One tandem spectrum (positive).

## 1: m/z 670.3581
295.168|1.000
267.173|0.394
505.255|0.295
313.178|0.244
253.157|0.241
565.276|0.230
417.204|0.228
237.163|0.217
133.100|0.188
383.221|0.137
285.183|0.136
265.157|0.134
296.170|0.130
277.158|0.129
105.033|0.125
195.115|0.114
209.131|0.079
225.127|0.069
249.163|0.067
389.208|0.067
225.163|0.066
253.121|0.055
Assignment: Likely formula C37H48O10 ([M+NH4]+, ion C37H52NO10+). Class: Prenol lipids. Retention 10.9 min.

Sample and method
Source: Euphorbia myrsinites
Acquired on: Maxis II q-TOF
Preparation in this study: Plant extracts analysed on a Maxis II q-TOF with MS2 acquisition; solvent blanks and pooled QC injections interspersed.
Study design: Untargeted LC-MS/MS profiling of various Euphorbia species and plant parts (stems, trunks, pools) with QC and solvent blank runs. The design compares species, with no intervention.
Project: Various plant parts
MassIVE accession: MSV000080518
